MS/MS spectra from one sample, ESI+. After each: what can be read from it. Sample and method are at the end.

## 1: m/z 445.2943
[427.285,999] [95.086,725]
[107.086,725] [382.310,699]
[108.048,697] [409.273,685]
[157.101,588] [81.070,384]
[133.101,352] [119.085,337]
The ion is C27H41O5+. RT = 4.4 min.
Peaks:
- 81.070 C6H9+
- 95.086 C7H11+
- 107.086 C8H11+
- 119.085 C9H11+
- 133.101 C10H13+
- 157.101 C12H13+
- 409.273 C27H37O3+ loss of 2 H2O
- 427.285 C27H39O4+ loss of H2O

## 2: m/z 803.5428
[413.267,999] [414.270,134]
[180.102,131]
The ion is C48H76NaO8+. RT = 5.2 min.
Peaks:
- 413.267 C24H38NaO4+

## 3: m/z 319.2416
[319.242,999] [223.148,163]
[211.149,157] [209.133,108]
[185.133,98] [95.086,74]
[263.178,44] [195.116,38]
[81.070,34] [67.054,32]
The ion is C24H31+. RT = 5.8 min.
Peaks:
- 67.054 C5H7+
- 81.070 C6H9+
- 95.086 C7H11+
- 185.133 C14H17+ loss of C10H14
- 195.116 C15H15+ loss of C9H16
- 209.133 C16H17+ loss of C8H14
- 211.149 C16H19+ loss of C8H12
- 223.148 C17H19+ loss of C7H12
- 319.242 C24H31+ (precursor)

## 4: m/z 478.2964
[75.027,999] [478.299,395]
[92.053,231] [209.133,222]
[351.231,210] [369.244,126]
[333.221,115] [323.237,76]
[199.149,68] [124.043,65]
Likely formula C27H43NO4S ([M+H]+, ion C27H44NO4S+). Class: Steroids and steroid derivatives. RT = 4.7 min.
Peaks:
- 75.027 C3H7S+
- 92.053 C3H10NS+
- 124.043 C3H10NO2S+
- 199.149 C15H19+
- 209.133 C16H17+
- 323.237 C23H31O+ loss of C4H13NO3S
- 333.221 C24H29O+ loss of C3H15NO3S
- 351.231 C24H31O2+ loss of C3H13NO2S
- 369.244 C24H33O3+ loss of C3H11NOS
- 478.299 C27H44NO4S+ (precursor)
Structure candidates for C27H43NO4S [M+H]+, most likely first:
- 19% CSCCNC(=O)CCC(C)C1CCC2C3C(=O)CC4CC(O)CCC4(C)C3CC(=O)C12C (in silico)
- 81% not listed

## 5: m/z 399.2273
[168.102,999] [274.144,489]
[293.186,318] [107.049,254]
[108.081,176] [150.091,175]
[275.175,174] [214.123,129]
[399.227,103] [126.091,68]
Likely formula C23H30N2O4 ([M+H]+, ion C23H31N2O4+). RT = 4.6 min.
Peaks:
- 107.049 C7H7O+
- 108.081 C7H10N+
- 126.091 C7H12NO+
- 150.091 C9H12NO+
- 168.102 C9H14NO2+
- 214.123 C14H16NO+ loss of C9H15NO3
- 274.144 C16H20NO3+ loss of C7H11NO
- 275.175 C16H23N2O2+ loss of C7H8O2
- 293.186 C16H25N2O3+ loss of C7H6O
- 399.227 C23H31N2O4+ (precursor)

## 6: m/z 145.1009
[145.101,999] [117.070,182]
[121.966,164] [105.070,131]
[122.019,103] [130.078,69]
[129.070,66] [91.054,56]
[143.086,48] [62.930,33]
The ion is C11H13+. RT = 5.2 min.
Peaks:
- 91.054 C7H7+ loss of C4H6
- 105.070 C8H9+ loss of C3H4
- 117.070 C9H9+ loss of C2H4
- 129.070 C10H9+ loss of CH4
- 130.078 C10H10+•
- 145.101 C11H13+ (precursor)

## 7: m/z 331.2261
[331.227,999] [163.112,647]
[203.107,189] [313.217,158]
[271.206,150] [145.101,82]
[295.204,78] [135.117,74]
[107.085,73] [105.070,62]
The ion is C21H31O3+. RT = 5.0 min.
Peaks:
- 105.070 C8H9+
- 107.085 C8H11+
- 135.117 C10H15+ loss of C11H16O3
- 145.101 C11H13+ loss of C10H18O3
- 163.112 C11H15O+ loss of C10H16O2
- 203.107 C13H15O2+ loss of C8H16O
- 271.206 C19H27O+ loss of C2H4O2
- 313.217 C21H29O2+ loss of H2O
- 331.227 C21H31O3+ (precursor)

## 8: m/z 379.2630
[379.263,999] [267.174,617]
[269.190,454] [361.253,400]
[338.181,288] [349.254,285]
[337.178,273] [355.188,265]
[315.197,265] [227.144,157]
Formula only (level 4): ion C26H35O2+; adduct uncertain. RT = 4.6 min.
Peaks:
- 227.144 C16H19O+ loss of C10H16O
- 267.174 C19H23O+ loss of C7H12O
- 269.190 C19H25O+ loss of C7H10O
- 349.254 C25H33O+ loss of CH2O
- 361.253 C26H33O+ loss of H2O
- 379.263 C26H35O2+ (precursor)

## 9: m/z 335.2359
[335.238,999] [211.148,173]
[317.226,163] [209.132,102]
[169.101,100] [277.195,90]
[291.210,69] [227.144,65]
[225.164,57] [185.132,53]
The ion is C24H31O+. RT = 5.5 min.
Peaks:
- 169.101 C13H13+ loss of C11H18O
- 185.132 C14H17+ loss of C10H14O
- 209.132 C16H17+ loss of C8H14O
- 211.148 C16H19+ loss of C8H12O
- 225.164 C17H21+ loss of C7H10O
- 227.144 C16H19O+ loss of C8H12
- 277.195 C21H25+ loss of C3H6O
- 291.210 C22H27+ loss of C2H4O
- 317.226 C24H29+ loss of H2O
- 335.238 C24H31O+ (precursor)

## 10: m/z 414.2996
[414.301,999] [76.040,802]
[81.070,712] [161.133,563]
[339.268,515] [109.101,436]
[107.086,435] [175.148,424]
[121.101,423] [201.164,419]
Glycoursodeoxycholic acid, C26H43NO5, [M+H-2H2O]+, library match (level 2). SMILES CC(CCC(=O)NCC(=O)O)C1CCC2C3C(O)CC4CC(O)CCC4(C)C3CCC12C Ambiguous: glycodeoxycholic acid (CC(CCC(=O)NCC(=O)O)C1CCC2C3CCC4CC(O)CCC4(C)C3CC(O)C12C) fits too. (Lipids and lipid-like molecules / Steroids and steroid derivatives). RT = 4.6 min.
Peaks:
- 76.040 C2H6NO2+
- 81.070 C6H9+
- 107.086 C8H11+
- 109.101 C8H13+
- 121.101 C9H13+
- 161.133 C12H17+
- 175.148 C13H19+
- 201.164 C15H21+
- 339.268 C24H35O+ loss of C2H5NO2
- 414.301 C26H40NO3+ (precursor)

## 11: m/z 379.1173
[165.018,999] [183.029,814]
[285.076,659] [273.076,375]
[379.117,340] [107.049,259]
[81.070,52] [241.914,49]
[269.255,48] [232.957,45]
The ion is C22H19O6+. Class: Diarylheptanoids. RT = 4.9 min.
Peaks:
- 81.070 C6H9+
- 107.049 C7H7O+
- 165.018 C8H5O4+
- 183.029 C8H7O5+ loss of C14H12O
- 273.076 C15H13O5+ loss of C7H6O
- 285.076 C16H13O5+ loss of C6H6O
- 379.117 C22H19O6+ (precursor)

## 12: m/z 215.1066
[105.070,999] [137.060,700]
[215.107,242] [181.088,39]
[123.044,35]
The ion is C14H15O2+. Class: Stilbenes. RT = 4.6 min.
Peaks:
- 105.070 C8H9+ loss of C6H6O2
- 137.060 C8H9O2+ loss of C6H6
- 215.107 C14H15O2+ (precursor)

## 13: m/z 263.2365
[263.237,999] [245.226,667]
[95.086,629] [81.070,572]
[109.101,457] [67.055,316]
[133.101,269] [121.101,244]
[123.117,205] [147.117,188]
The ion is C18H31O+. Class: Fatty Acyls. RT = 5.4 min.
Peaks:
- 67.055 C5H7+ loss of C13H24O
- 81.070 C6H9+ loss of C12H22O
- 95.086 C7H11+ loss of C11H20O
- 109.101 C8H13+ loss of C10H18O
- 121.101 C9H13+ loss of C9H18O
- 123.117 C9H15+ loss of C9H16O
- 133.101 C10H13+ loss of C8H18O
- 147.117 C11H15+ loss of C7H16O
- 245.226 C18H29+ loss of H2O
- 263.237 C18H31O+ (precursor)

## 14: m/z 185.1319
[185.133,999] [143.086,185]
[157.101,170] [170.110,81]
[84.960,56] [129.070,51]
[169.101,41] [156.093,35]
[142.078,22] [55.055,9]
The ion is C14H17+. RT = 5.4 min.
Peaks:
- 55.055 C4H7+ loss of C10H10
- 129.070 C10H9+ loss of C4H8
- 142.078 C11H10+•
- 143.086 C11H11+ loss of C3H6
- 156.093 C12H12+•
- 157.101 C12H13+ loss of C2H4
- 169.101 C13H13+ loss of CH4
- 170.110 C13H14+•
- 185.133 C14H17+ (precursor)

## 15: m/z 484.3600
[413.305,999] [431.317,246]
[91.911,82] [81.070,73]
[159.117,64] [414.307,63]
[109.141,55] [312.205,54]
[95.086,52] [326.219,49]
[M+NH4]+ of C27H46O6: CC(CCCC(CO)C(=O)O)C1CCC2C3C(O)CC4CC(O)CCC4(C)C3CC(O)C12C, or an isomer much like it. Class: Steroids and steroid derivatives. RT = 5.3 min.
Peaks:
- 81.070 C6H9+
- 95.086 C7H11+
- 159.117 C12H15+
- 413.305 C27H41O3+ loss of H9NO3
- 431.317 C27H43O4+ loss of 2 H2O + NH3
Structure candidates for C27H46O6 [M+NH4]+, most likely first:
- 24% CC(CCC(O)C(C)C(=O)O)C1CCC2C3C(O)CC4CC(O)CCC4(C)C3CC(O)C12C
- 13% CC(CCCC(CO)C(=O)O)C1CCC2C3C(O)CC4CC(O)CCC4(C)C3CC(O)C12C
- 4% CC(CC(O)CC(C)C1CCC2C3C(O)CC4CC(O)CCC4(C)C3CC(O)C12C)C(=O)O
- 3% CC(CCCC(C)C1CCC2C3C(O)CC4CC(O)C(O)CC4(C)C3CC(O)C12C)C(=O)O
- 56% not listed

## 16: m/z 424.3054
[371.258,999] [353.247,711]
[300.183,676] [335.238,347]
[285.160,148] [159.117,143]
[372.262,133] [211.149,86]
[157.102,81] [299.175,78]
Likely formula C24H38O5 ([M+NH4]+, ion C24H42NO5+). Class: Steroids and steroid derivatives. RT = 4.2 min.
Peaks:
- 157.102 C12H13+
- 159.117 C12H15+
- 211.149 C16H19+
- 335.238 C24H31O+ loss of H11NO4
- 353.247 C24H33O2+ loss of H9NO3
- 371.258 C24H35O3+ loss of 2 H2O + NH3
Structure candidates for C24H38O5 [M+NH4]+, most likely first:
- 30% 3-alpha-7-beta-12-keto, CC(CCC(=O)O)C1CCC2C3C(O)CC4CC(O)CCC4(C)C3CC(=O)C12C
- 17% 7-Ketodeoxycholic acid, CC(CCC(=O)O)C1CCC2C3C(=O)CC4CC(O)CCC4(C)C3CC(O)C12C
- 6% 3beta,7alpha,12alpha-Trihydroxychol-5-en-24-oic Acid, CC(CCC(=O)O)C1CCC2C3C(O)C=C4CC(O)CCC4(C)C3CC(O)C12C
- 4% CC(CCC(=O)O)C1CCC2C3C(=O)CC4CCCC(O)C4(C)C3CC(O)C12C
- 43% not listed

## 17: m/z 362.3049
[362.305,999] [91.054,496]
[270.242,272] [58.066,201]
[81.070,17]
The ion is C23H40NO2+. Class: Benzene and substituted derivatives. RT = 5.0 min.
Peaks:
- 58.066 C3H8N+
- 91.054 C7H7+
- 270.242 C16H32NO2+ loss of C7H8
- 362.305 C23H40NO2+ (precursor)

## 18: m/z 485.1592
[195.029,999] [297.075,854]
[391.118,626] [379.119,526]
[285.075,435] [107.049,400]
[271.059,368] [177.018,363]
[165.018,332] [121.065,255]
Likely formula C29H24O7 ([M+H]+, ion C29H25O7+). Class: Diarylheptanoids. RT = 5.8 min.
Peaks:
- 107.049 C7H7O+
- 121.065 C8H9O+
- 165.018 C8H5O4+
- 177.018 C9H5O4+
- 195.029 C9H7O5+
- 271.059 C15H11O5+
- 285.075 C16H13O5+
- 297.075 C17H13O5+ loss of C12H12O2
- 379.119 C22H19O6+ loss of C7H6O
- 391.118 C23H19O6+ loss of C6H6O

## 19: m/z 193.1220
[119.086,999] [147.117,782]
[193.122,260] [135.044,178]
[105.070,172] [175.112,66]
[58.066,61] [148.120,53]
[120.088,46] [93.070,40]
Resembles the [M+H-H2O]+ spectrum of Methyl jasmonate (CCC=CCC1C(=O)CCC1CC(=O)OC, m/z 207.1380); the precursor differs by -CH2. Ion formula C12H17O2+. The formula is firmer than the structure. RT = 4.6 min.
Peaks:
- 93.070 C7H9+ loss of C5H8O2
- 105.070 C8H9+ loss of C4H8O2
- 119.086 C9H11+ loss of C3H6O2
- 147.117 C11H15+ loss of CH2O2
- 175.112 C12H15O+ loss of H2O
- 193.122 C12H17O2+ (precursor)

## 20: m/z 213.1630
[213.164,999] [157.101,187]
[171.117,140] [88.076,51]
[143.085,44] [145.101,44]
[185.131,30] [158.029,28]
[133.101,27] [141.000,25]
The ion is C16H21+. RT = 5.5 min.
Peaks:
- 133.101 C10H13+ loss of C6H8
- 143.085 C11H11+ loss of C5H10
- 145.101 C11H13+ loss of C5H8
- 157.101 C12H13+ loss of C4H8
- 171.117 C13H15+ loss of C3H6
- 213.164 C16H21+ (precursor)
Structure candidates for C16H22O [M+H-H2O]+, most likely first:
- 13% 1,4a-dimethyl-2,3,4,9,10,10a-hexahydrophenanthren-1-ol, CC1(O)CCCC2(C)c3ccccc3CCC12
- 7% 1,1,4a-trimethyl-3,4,9,9a-tetrahydro-2H-fluoren-9-ol, CC1(C)CCCC2(C)c3ccccc3C(O)C12
- 5% 2,4a-dimethyl-1,3,4,9,10,10a-hexahydrophenanthren-2-ol, CC1(O)CCC2(C)c3ccccc3CCC2C1
- 75% not listed

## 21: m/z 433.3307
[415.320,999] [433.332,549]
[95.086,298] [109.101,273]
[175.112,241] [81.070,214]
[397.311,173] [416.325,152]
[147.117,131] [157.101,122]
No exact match. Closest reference: 7-Oxocholesterol, CC(C)CCCC(C)C1CCC2C3C(=O)C=C4CC(O)CCC4(C)C3CCC12C ([M+H]+ 401.3414), shifted by +31.9898 (+O2). Ion C27H45O4+, neutral C27H44O4. Likely change: two more oxygens. Treat the relationship as a lead only. RT = 5.0 min.
Peaks:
- 81.070 C6H9+
- 95.086 C7H11+
- 109.101 C8H13+
- 147.117 C11H15+
- 157.101 C12H13+
- 175.112 C12H15O+
- 397.311 C27H41O2+ loss of 2 H2O
- 415.320 C27H43O3+ loss of H2O
- 433.332 C27H45O4+ (precursor)

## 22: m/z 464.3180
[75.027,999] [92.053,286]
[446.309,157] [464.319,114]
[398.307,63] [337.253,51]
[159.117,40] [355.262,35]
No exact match. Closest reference: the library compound, CSCCNC1CCC2(C)C(C1)CC(O)C1C2CC(O)C2(C)C(C(C)CCC(=O)O)CCC12 ([M+H]+ 482.3299), shifted by -18.0106 (-H2O). That gives C27H46NO3S+. Suggests water lost: an anhydro form, or an in-source dehydration ion of the same compound. Treat the relationship as a lead only. RT = 5.5 min.
Peaks:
- 75.027 C3H7S+
- 92.053 C3H10NS+
- 159.117 C12H15+
- 337.253 C24H33O+ loss of C3H13NO2S
- 355.262 C24H35O2+ loss of C3H11NOS
- 446.309 C27H44NO2S+ loss of H2O
- 464.319 C27H46NO3S+ (precursor)

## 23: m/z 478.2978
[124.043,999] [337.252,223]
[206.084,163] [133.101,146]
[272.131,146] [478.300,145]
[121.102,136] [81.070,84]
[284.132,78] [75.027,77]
Ion formula probably C27H44NO4S+. RT = 4.1 min.
Peaks:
- 75.027 C3H7S+
- 81.070 C6H9+
- 121.102 C9H13+
- 124.043 C3H10NO2S+
- 133.101 C10H13+
- 206.084 C8H16NO3S+
- 272.131 C13H22NO3S+
- 284.132 C14H22NO3S+ loss of C13H22O
- 337.252 C24H33O+ loss of C3H11NO3S
- 478.300 C27H44NO4S+ (precursor)

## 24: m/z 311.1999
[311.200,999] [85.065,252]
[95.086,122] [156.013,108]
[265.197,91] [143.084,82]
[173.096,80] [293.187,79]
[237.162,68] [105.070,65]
The ion is C21H27O2+. RT = 4.3 min.
Peaks:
- 85.065 C5H9O+
- 95.086 C7H11+
- 105.070 C8H9+
- 173.096 C12H13O+ loss of C9H14O
- 311.200 C21H27O2+ (precursor)
Structure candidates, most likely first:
- 17% CC(=O)C1CCC2C3=C(CCC12C)C1(C)C=CC(=O)C=C1CC3 as [M+H]+
- 7% CC(=O)C1CCC2C3=C(CCC12C)C1(C)CCC(=O)C=C1C=C3 as [M+H]+
- 3% CC(=O)C1CCC2C3CC4OCC5(CCC(=O)C=C45)C3CCC12C as [M+H-H2O]+
- 73% not listed

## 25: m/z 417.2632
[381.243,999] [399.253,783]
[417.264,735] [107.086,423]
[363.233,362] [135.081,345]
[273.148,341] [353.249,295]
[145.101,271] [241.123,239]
The ion is C25H37O5+. Class: Prenol lipids. RT = 4.2 min.
Peaks:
- 107.086 C8H11+
- 135.081 C9H11O+
- 145.101 C11H13+
- 241.123 C16H17O2+ loss of C9H20O3
- 273.148 C17H21O3+ loss of C8H16O2
- 353.249 C24H33O2+ loss of CH2O2 + H2O
- 363.233 C25H31O2+ loss of 3 H2O
- 381.243 C25H33O3+ loss of 2 H2O
- 399.253 C25H35O4+ loss of H2O
- 417.264 C25H37O5+ (precursor)

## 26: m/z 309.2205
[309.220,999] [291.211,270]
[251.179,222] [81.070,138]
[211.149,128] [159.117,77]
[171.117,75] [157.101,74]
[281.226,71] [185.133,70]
The ion is C22H29O+. RT = 4.7 min.
Peaks:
- 81.070 C6H9+
- 157.101 C12H13+ loss of C10H16O
- 159.117 C12H15+ loss of C10H14O
- 171.117 C13H15+ loss of C9H14O
- 185.133 C14H17+ loss of C8H12O
- 211.149 C16H19+ loss of C6H10O
- 251.179 C19H23+ loss of C3H6O
- 281.226 C21H29+ loss of CO
- 291.211 C22H27+ loss of H2O
- 309.220 C22H29O+ (precursor)

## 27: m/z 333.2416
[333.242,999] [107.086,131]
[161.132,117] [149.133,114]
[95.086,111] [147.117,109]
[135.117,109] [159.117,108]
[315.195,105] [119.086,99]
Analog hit: FA 20:5 ethyl ester | [M+H]+ | delta +1.9793 | +O -CH2. Likely C21H32O3, observed as [M+H]+. The formula is firmer than the structure. RT = 4.2 min.
Peaks:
- 95.086 C7H11+
- 107.086 C8H11+
- 119.086 C9H11+
- 135.117 C10H15+ loss of C11H18O3
- 147.117 C11H15+ loss of C10H18O3
- 149.133 C11H17+ loss of C10H16O3
- 159.117 C12H15+ loss of C9H18O3
- 161.132 C12H17+ loss of C9H16O3
- 333.242 C21H33O3+ (precursor)

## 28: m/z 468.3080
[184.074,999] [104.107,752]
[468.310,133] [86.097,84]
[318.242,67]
The ion is C22H47NO7P+. Class: Glycerophospholipids. RT = 5.6 min.
Peaks:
- 86.097 C5H12N+
- 104.107 C5H14NO+
- 184.074 C5H15NO4P+
- 318.242 C20H32NO2+ loss of C2H15O5P
- 468.310 C22H47NO7P+ (precursor)

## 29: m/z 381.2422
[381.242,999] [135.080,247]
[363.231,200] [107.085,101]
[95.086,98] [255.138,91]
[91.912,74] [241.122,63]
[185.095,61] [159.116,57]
The ion is C25H33O3+. RT = 4.2 min.
Peaks:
- 95.086 C7H11+
- 107.085 C8H11+
- 135.080 C9H11O+
- 159.116 C12H15+
- 185.095 C13H13O+ loss of C12H20O2
- 241.122 C16H17O2+ loss of C9H16O
- 255.138 C17H19O2+ loss of C8H14O
- 363.231 C25H31O2+ loss of H2O
- 381.242 C25H33O3+ (precursor)

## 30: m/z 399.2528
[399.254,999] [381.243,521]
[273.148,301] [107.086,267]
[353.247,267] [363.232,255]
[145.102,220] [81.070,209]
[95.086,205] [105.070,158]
The ion is C25H35O4+. Class: Prenol lipids. RT = 4.2 min.
Peaks:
- 81.070 C6H9+
- 95.086 C7H11+
- 105.070 C8H9+
- 107.086 C8H11+
- 145.102 C11H13+
- 273.148 C17H21O3+ loss of C8H14O
- 353.247 C24H33O2+ loss of CH2O2
- 363.232 C25H31O2+ loss of 2 H2O
- 381.243 C25H33O3+ loss of H2O
- 399.254 C25H35O4+ (precursor)

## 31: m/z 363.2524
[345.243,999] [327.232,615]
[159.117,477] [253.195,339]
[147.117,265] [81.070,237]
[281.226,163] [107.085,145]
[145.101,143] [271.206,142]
Likely formula C22H34O4 ([M+H]+, ion C22H35O4+). Class: Steroids and steroid derivatives. RT = 4.6 min.
Peaks:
- 81.070 C6H9+
- 107.085 C8H11+
- 145.101 C11H13+
- 147.117 C11H15+
- 159.117 C12H15+
- 253.195 C19H25+ loss of C3H10O4
- 271.206 C19H27O+ loss of C3H8O3
- 281.226 C21H29+ loss of CH6O4
- 327.232 C22H31O2+ loss of 2 H2O
- 345.243 C22H33O3+ loss of H2O
Structure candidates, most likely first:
- 12% Dinorhyocholic acid, CC(C(=O)O)C1CCC2C3C(O)C(O)C4CC(O)CCC4(C)C3CCC12C as [M+H-H2O]+
- 9% CC1C(=O)OC2CC3C4CCC5CC(O)C(O)CC5(C)C4CCC3(C)C21 as [M+H]+
- 8% CC(C(=O)O)C1CCC2C3CCC4CC(O)CCC4(C)C3C(=O)CC12C as [M+H]+
- 7% Dinoravicholic acid, CC(C(=O)O)C1C(O)CC2C3C(O)CC4CC(O)CCC4(C)C3CCC21C as [M+H-H2O]+
- 64% not listed

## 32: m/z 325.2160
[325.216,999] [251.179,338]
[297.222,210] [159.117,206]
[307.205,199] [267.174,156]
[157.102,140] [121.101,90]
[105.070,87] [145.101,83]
The ion is C22H29O2+. RT = 4.3 min.
Peaks:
- 105.070 C8H9+
- 121.101 C9H13+
- 145.101 C11H13+ loss of C11H16O2
- 157.102 C12H13+ loss of C10H16O2
- 159.117 C12H15+ loss of C10H14O2
- 251.179 C19H23+ loss of C3H6O2
- 267.174 C19H23O+ loss of C3H6O
- 297.222 C21H29O+ loss of CO
- 307.205 C22H27O+ loss of H2O
- 325.216 C22H29O2+ (precursor)

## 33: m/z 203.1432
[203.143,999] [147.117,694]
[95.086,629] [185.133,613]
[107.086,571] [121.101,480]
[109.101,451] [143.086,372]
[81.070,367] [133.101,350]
The ion is C14H19O+. RT = 5.1 min.
Peaks:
- 81.070 C6H9+ loss of C8H10O
- 95.086 C7H11+ loss of C7H8O
- 107.086 C8H11+ loss of C6H8O
- 109.101 C8H13+ loss of C6H6O
- 121.101 C9H13+ loss of C5H6O
- 133.101 C10H13+ loss of C4H6O
- 143.086 C11H11+ loss of C3H8O
- 147.117 C11H15+ loss of C3H4O
- 185.133 C14H17+ loss of H2O
- 203.143 C14H19O+ (precursor)

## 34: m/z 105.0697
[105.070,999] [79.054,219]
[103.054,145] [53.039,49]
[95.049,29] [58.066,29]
The ion is C8H9+. RT = 5.2 min.
Peaks:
- 53.039 C4H5+ loss of C4H4
- 79.054 C6H7+ loss of C2H2
- 105.070 C8H9+ (precursor)

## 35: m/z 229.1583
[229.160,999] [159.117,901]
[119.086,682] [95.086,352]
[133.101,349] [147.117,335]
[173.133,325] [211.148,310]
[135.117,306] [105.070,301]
The ion is C16H21O+. RT = 5.1 min.
Peaks:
- 95.086 C7H11+ loss of C9H10O
- 105.070 C8H9+ loss of C8H12O
- 119.086 C9H11+ loss of C7H10O
- 133.101 C10H13+ loss of C6H8O
- 135.117 C10H15+ loss of C6H6O
- 147.117 C11H15+ loss of C5H6O
- 159.117 C12H15+ loss of C4H6O
- 173.133 C13H17+ loss of C3H4O
- 211.148 C16H19+ loss of H2O
- 229.160 C16H21O+ (precursor)

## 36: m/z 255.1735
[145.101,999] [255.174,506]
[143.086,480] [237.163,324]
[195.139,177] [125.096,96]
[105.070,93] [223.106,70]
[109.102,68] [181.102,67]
Ion formula probably C18H23O+. RT = 5.4 min.
Peaks:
- 105.070 C8H9+ loss of C10H14O
- 109.102 C8H13+ loss of C10H10O
- 125.096 C8H13O+ loss of C10H10
- 143.086 C11H11+ loss of C7H12O
- 145.101 C11H13+ loss of C7H10O
- 181.102 C14H13+ loss of C4H10O
- 237.163 C18H21+ loss of H2O
- 255.174 C18H23O+ (precursor)

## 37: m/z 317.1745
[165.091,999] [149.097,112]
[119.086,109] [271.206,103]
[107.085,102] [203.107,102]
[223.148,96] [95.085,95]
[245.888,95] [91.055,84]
The ion is C19H25O4+. RT = 5.5 min.
Peaks:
- 91.055 C7H7+
- 95.085 C7H11+
- 107.085 C8H11+
- 119.086 C9H11+ loss of C10H14O4
- 149.097 C10H13O+ loss of C9H12O3
- 165.091 C10H13O2+ loss of C9H12O2
- 203.107 C13H15O2+ loss of C6H10O2
- 223.148 C17H19+ loss of C2H6O4

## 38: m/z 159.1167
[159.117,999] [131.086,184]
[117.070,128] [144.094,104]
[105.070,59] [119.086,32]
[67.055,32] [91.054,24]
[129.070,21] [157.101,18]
The ion is C12H15+. RT = 5.3 min.
Peaks:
- 67.055 C5H7+ loss of C7H8
- 91.054 C7H7+ loss of C5H8
- 105.070 C8H9+ loss of C4H6
- 117.070 C9H9+ loss of C3H6
- 119.086 C9H11+ loss of C3H4
- 129.070 C10H9+ loss of C2H6
- 131.086 C10H11+ loss of C2H4
- 144.094 C11H12+•
- 159.117 C12H15+ (precursor)

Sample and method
Source: Rattus norvegicus
Instrument: Q Exactive
Study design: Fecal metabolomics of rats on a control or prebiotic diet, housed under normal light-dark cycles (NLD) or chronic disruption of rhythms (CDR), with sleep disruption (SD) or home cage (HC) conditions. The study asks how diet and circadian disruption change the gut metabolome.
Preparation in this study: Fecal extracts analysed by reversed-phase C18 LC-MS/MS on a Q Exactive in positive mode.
Material: feces
Setting: normal light-dark cycle
Treatment: control diet
Project: ONR Primary - Rat - fecal
MassIVE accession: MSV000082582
